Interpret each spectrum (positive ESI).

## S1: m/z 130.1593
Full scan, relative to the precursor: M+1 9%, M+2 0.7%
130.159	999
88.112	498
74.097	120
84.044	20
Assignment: Ion formula C8H20N+; adduct and structure open. Likely class: Organonitrogen compounds. Estimated probability 1.00. Retention time: 12.9 min. Energy setting: 30.
Peak formulas, by exact mass: 74.097 = C4H12N+ (C4H8 lost); 88.112 = C5H14N+ (C3H6 lost); 130.159 = C8H20N+ (precursor)

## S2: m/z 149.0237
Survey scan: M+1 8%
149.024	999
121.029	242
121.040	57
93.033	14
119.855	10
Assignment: Ion formula C8H5O3+; adduct and structure open. Estimated probability 1.00. Retention time: 12.9 min. Energy setting: 30.
Peak formulas, by exact mass: 93.033 = C6H5O+ (C2O2 lost); 121.029 = C7H5O2+ (CO lost); 149.024 = C8H5O3+ (precursor)

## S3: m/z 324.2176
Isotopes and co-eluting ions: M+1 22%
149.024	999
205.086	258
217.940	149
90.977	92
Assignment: Ion formula C18H30NO4+; adduct and structure open. Estimated probability 0.91. Retention time: 12.9 min. Energy setting: 30.
Peak formulas, by exact mass: 149.024 = C8H5O3+

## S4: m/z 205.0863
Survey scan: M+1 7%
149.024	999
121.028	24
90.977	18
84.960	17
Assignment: Ion formula C12H13O3+; adduct and structure open. May be an in-source fragment. Estimated probability 0.92. Retention time: 12.9 min. Energy setting: 30.
Peak formulas, by exact mass: 149.024 = C8H5O3+ (C4H8 lost)

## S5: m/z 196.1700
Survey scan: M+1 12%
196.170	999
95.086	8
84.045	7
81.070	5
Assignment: Ion formula C12H22NO+; adduct and structure open. Estimated probability 1.00. Retention time: 12.9 min. Energy setting: 30.
Peak formulas, by exact mass: 81.070 = C6H9+; 84.045 = C4H6NO+; 95.086 = C7H11+; 196.170 = C12H22NO+ (precursor)

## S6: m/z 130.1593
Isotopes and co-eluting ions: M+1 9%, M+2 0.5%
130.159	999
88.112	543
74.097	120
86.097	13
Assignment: Ion formula C8H20N+; adduct and structure open. Likely class: Organonitrogen compounds. Estimated probability 1.00. Retention time: 12.9 min. Energy setting: 30.
Peak formulas, by exact mass: 74.097 = C4H12N+ (C4H8 lost); 88.112 = C5H14N+ (C3H6 lost); 130.159 = C8H20N+ (precursor)

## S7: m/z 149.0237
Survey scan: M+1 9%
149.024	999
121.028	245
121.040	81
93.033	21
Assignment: Ion formula C8H5O3+; adduct and structure open. Estimated probability 1.00. Retention time: 12.9 min. Energy setting: 30.
Peak formulas, by exact mass: 93.033 = C6H5O+ (C2O2 lost); 121.028 = C7H5O2+ (CO lost); 149.024 = C8H5O3+ (precursor)

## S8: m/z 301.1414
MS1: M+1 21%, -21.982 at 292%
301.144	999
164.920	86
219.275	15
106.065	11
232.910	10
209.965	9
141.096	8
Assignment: No annotation. Retention time: 12.9 min. Energy setting: 30.

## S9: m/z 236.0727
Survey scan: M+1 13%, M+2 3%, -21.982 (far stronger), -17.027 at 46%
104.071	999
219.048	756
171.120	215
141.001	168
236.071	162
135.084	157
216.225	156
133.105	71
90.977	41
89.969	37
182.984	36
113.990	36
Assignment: Not annotated. Retention time: 12.9 min. Energy setting: 30.

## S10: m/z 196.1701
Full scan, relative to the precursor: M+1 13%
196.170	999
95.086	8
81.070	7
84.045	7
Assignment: Ion formula C12H22NO+; adduct and structure open. Estimated probability 1.00. Retention time: 12.9 min. Energy setting: 30.
Peak formulas, by exact mass: 81.070 = C6H9+; 84.045 = C4H6NO+; 95.086 = C7H11+; 196.170 = C12H22NO+ (precursor)

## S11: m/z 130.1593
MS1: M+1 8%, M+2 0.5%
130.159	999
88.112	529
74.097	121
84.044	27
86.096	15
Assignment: Ion formula C8H20N+; adduct and structure open. Likely class: Organonitrogen compounds. Estimated probability 1.00. Retention time: 13.0 min. Energy setting: 30.
Peak formulas, by exact mass: 74.097 = C4H12N+ (C4H8 lost); 88.112 = C5H14N+ (C3H6 lost); 130.159 = C8H20N+ (precursor)

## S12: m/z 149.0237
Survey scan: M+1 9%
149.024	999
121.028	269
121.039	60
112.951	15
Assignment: Ion formula C8H5O3+; adduct and structure open. May be an in-source fragment. Estimated probability 0.98. Retention time: 13.0 min. Energy setting: 30.
Peak formulas, by exact mass: 121.028 = C7H5O2+ (CO lost); 149.024 = C8H5O3+ (precursor)

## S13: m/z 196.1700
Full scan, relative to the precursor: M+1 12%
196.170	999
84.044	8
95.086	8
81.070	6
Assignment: Ion formula C12H22NO+; adduct and structure open. Estimated probability 1.00. Retention time: 13.0 min. Energy setting: 30.
Peak formulas, by exact mass: 81.070 = C6H9+; 84.044 = C4H6NO+; 95.086 = C7H11+; 196.170 = C12H22NO+ (precursor)

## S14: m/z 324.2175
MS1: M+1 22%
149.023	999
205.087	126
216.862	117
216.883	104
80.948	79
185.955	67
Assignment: Ion C18H30NO4+, likely [M+NH4]+ of C18H26O4; structure open. Likely class: Benzene and substituted derivatives. Estimated probability 0.96. Retention time: 13.0 min. Energy setting: 30.
Candidates for C18H26O4 [M+NH4]+, with the chance of each: 1-O-butyl 2-O-hexyl benzene-1,2-dicarboxylate, CCCCCCOC(=O)c1ccccc1C(=O)OCCCC: 12%; other: 88%
Peak formulas, by exact mass: 149.023 = C8H5O3+

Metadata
Organism or sample type: Arabidopsis thaliana
MS platform: Thermo Q Exactive HF hybrid Orbitrap
Method: lipidomics, CSH C18, positive mode
Material: plant tissue
Dataset: Arabidopsis Nit1 knockout metabolomics
